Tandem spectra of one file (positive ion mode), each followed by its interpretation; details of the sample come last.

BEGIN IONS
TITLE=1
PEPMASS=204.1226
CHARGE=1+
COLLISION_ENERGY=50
85.0283 100 C4H5O2+ acylcarnitine marker
204.1228 14 C9H18NO4+ (precursor)
60.0807 12 C3H10N+ protonated trimethylamine
145.0495 6 C6H9O4+ loss of C3H9N
END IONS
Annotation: [M+H]+ of Acetylcarnitine (C9H17NO4); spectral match. CC(=O)OC(CC(=O)[O-])C[N+](C)(C)C. Observed at 286 s.

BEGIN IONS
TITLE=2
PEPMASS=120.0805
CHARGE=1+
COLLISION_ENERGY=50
120.0807 100 C8H10N+ (precursor)
103.0541 35 C8H7+ loss of NH3
93.0698 8 C7H9+ loss of HCN
91.0543 3 C7H7+ loss of CH3N
102.0913 3
42.0338 1
77.0386 1
END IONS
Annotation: The ion is C8H10N+. Possibly formed in the source. Confidence 1.00. Observed at 286 s.

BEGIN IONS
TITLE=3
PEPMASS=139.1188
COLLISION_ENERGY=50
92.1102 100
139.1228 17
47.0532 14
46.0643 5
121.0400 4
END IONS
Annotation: Unassigned. Observed at 286 s.

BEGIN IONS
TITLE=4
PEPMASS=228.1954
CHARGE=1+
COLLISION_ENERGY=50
67.0542 100 C5H7+
95.0857 76 C7H11+
197.7817 42
END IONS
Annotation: The ion is C13H26NO2+. Confidence 0.99. Observed at 286 s.

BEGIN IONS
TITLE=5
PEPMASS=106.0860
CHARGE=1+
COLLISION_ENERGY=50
58.0651 100 C3H8N+ loss of CH4O2
106.0862 94 C4H12NO2+ (precursor)
88.0756 8 C4H10NO+ loss of H2O
89.0835 8
41.9628 5
END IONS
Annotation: Likely formula C4H11NO2 ([M+H]+, ion C4H12NO2+). Confidence 0.92. Observed at 286 s.
Candidates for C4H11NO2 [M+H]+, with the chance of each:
2-hydroxy-N,N-dimethylethanamine oxide, C[N+](C)([O-])CCO, p=0.49
something else, p=0.51

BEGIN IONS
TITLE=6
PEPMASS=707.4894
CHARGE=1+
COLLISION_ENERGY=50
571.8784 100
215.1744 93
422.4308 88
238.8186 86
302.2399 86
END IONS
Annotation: No confident match or formula. Observed at 286 s.

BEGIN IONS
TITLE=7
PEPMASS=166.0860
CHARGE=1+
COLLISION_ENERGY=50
120.0807 100 C8H10N+ loss of CH2O2
103.0541 9 C8H7+ loss of CH5NO2
166.0862 3 C9H12NO2+ (precursor)
END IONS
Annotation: C9H11NO2, seen as [M+H]+. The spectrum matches Phenylalanine, NC(Cc1ccccc1)C(=O)O (MSI level 2). Stereochemistry is not determined. Observed at 287 s.

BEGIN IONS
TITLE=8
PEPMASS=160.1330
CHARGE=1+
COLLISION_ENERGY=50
160.1331 100 C8H18NO2+ (precursor)
101.0595 89 C5H9O2+ loss of C3H9N
60.0807 57 C3H10N+
55.0541 43 C4H7+
57.0333 11 C3H5O+
73.0648 9 C4H9O+ loss of C4H9NO
59.0490 8 C3H7O+
83.0491 8 C5H7O+ loss of C3H11NO
43.0178 4 C2H3O+
45.0334 4 C2H5O+
END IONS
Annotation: The ion is C8H18NO2+. Confidence 1.00. Observed at 288 s.

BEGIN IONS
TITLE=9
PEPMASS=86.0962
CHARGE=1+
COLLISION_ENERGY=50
44.0494 100 C2H6N+ loss of C3H6
86.0964 94 C5H12N+ (precursor)
43.0542 49 C3H7+ loss of C2H5N
41.0384 27 C3H5+ loss of C2H7N
42.0339 13 C2H4N+ loss of C3H8
END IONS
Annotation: The ion is C5H12N+. Possibly formed in the source. Confidence 1.00. Observed at 288 s.

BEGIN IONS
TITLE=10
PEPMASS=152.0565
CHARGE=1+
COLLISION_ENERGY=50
152.0567 100 C5H6N5O+ (precursor)
135.0301 25 C5H3N4O+ loss of NH3
110.0345 17 C4H4N3O+ loss of CH2N2
137.0947 5
122.0715 2
113.9266 2
END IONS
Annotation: The ion is C5H6N5O+. Confidence 1.00. Observed at 288 s.

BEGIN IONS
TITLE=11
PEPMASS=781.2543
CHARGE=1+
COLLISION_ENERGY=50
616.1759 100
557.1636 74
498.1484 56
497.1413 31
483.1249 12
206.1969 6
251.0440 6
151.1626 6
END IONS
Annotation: No annotation. Observed at 288 s.

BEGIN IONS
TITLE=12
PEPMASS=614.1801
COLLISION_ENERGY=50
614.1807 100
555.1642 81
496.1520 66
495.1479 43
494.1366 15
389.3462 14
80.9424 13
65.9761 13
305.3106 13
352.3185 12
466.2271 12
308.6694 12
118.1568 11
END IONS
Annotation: Not annotated. Observed at 288 s.

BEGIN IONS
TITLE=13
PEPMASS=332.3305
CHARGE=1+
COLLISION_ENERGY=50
91.0541 100 C7H7+
332.3309 60 C23H42N+ (precursor)
58.0650 43 C3H8N+
240.2685 25 C16H34N+ loss of C7H8
END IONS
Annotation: Benzyl-dimethyl-tetradecylammonium, CCCCCCCCCCCCCC[N+](C)(C)Cc1ccccc1 or a close isomer (C23H42N, [M]+). Confidence 0.97. Observed at 289 s.
Candidates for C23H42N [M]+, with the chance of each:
Benzyl-dimethyl-tetradecylammonium, CCCCCCCCCCCCCC[N+](C)(C)Cc1ccccc1, p=0.97
something else, p=0.03

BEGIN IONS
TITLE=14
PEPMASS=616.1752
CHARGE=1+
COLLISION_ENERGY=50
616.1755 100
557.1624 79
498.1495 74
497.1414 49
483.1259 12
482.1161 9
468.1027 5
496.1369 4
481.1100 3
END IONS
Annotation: No confident match or formula. Observed at 289 s.

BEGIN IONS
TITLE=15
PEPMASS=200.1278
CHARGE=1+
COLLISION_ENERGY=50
200.1280 100 C10H18NO3+ (precursor)
140.1073 15 C8H14NO+ loss of C2H4O2
182.1179 13 C10H16NO2+ loss of H2O
95.0497 12 C6H7O+
67.0545 8 C5H7+
95.8920 7
END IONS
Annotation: The ion is C10H18NO3+. Confidence 0.99. Observed at 289 s.

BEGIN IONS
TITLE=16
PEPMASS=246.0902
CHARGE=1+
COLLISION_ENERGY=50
60.0807 100 C3H10N+
246.0913 82 C9H16N3O3S+ (precursor)
82.0289 72 C4H4NO+
143.0273 59 C5H7N2OS+
187.0180 49
85.0522 39
END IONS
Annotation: The ion is C9H16N3O3S+. Confidence 0.99. Observed at 289 s.
Candidates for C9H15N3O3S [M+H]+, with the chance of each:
C[N+](C)(C)C(C(=O)[O-])C(O)c1c[nH]c(=S)[nH]1, p=0.12
something else, p=0.88

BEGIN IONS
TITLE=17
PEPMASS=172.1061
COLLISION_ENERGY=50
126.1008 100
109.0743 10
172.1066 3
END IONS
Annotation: Unknown. Observed at 290 s.

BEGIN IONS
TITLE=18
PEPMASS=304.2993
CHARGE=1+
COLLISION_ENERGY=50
91.0541 100 C7H7+
304.2996 60 C21H38N+ (precursor)
58.0651 39 C3H8N+
212.2371 24 C14H30N+ loss of C7H8
END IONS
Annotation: The ion is C21H38N+. Likely class: Benzene and substituted derivatives. Confidence 1.00. Observed at 290 s.

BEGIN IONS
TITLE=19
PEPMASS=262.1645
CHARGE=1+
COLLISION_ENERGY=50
85.0283 100 C4H5O2+
262.1651 19 C12H24NO5+ (precursor)
60.0808 10 C3H10N+
59.0492 6 C3H7O+
103.0390 6 C4H7O3+
203.0912 4
101.0597 3
END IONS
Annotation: CAR 5:0;O, C12H23NO5, [M+H]+; acylcarnitine by its class-specific fragments. Only the carbons, unsaturation and extra oxygens of the chain are known. Observed at 290 s.

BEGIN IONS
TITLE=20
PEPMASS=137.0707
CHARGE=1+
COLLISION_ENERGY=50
137.0708 100 C7H9N2O+ (precursor)
94.0649 19 C6H8N+ loss of HNCO
109.0742 4
92.0498 3 C6H6N+ loss of CH3NO
110.0602 2 C6H8NO+ loss of HCN
END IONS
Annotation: The ion is C7H9N2O+. Confidence 1.00. Observed at 290 s.

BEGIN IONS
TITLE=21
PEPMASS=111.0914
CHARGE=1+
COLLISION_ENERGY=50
111.0915 100 C6H11N2+ (precursor)
70.0652 21 C4H8N+ loss of C2H3N
82.0524 4
99.0679 3
END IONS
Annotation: The ion is C6H11N2+. Confidence 0.99. Observed at 290 s.

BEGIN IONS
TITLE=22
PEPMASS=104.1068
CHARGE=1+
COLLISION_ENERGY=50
104.1069 100 C5H14NO+ (precursor)
60.0807 19 C3H10N+ loss of C2H4O
58.0653 9 C3H8N+ loss of C2H6O
45.0337 4 C2H5O+ loss of C3H9N
60.9706 4
END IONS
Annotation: The ion is C5H14NO+. Confidence 1.00. Observed at 290 s.

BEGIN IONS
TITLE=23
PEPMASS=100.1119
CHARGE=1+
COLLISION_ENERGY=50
100.1117 100 C6H14N+ (precursor)
55.0542 43 C4H7+ loss of C2H7N
83.0854 42 C6H11+ loss of NH3
90.9632 16
END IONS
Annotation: The ion is C6H14N+. Confidence 1.00. Observed at 290 s.

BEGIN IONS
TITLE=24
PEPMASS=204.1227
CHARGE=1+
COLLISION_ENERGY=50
85.0283 100 C4H5O2+
204.1229 17 C9H18NO4+ (precursor)
60.0807 12 C3H10N+
145.0495 7 C6H9O4+ loss of C3H9N
144.1016 3
END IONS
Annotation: The ion is C9H18NO4+. Likely class: Carboxylic acids and derivatives. Confidence 1.00. Observed at 290 s.

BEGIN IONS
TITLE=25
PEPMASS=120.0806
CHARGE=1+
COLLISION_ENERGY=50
120.0807 100 C8H10N+ (precursor)
103.0541 35 C8H7+ loss of NH3
93.0698 6 C7H9+ loss of HCN
91.0542 3 C7H7+ loss of CH3N
102.0912 2
77.0384 1
42.0337 1
END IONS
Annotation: The ion is C8H10N+. Possibly formed in the source. Confidence 1.00. Observed at 290 s.

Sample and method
Sample origin: Homo sapiens (uninfected)
Mass spectrometer: Thermo Orbitrap Exploris 240
Health: uninfected
Material: red blood cells
Treatment: vehicle (DMSO)
Time: 12 h
Sample: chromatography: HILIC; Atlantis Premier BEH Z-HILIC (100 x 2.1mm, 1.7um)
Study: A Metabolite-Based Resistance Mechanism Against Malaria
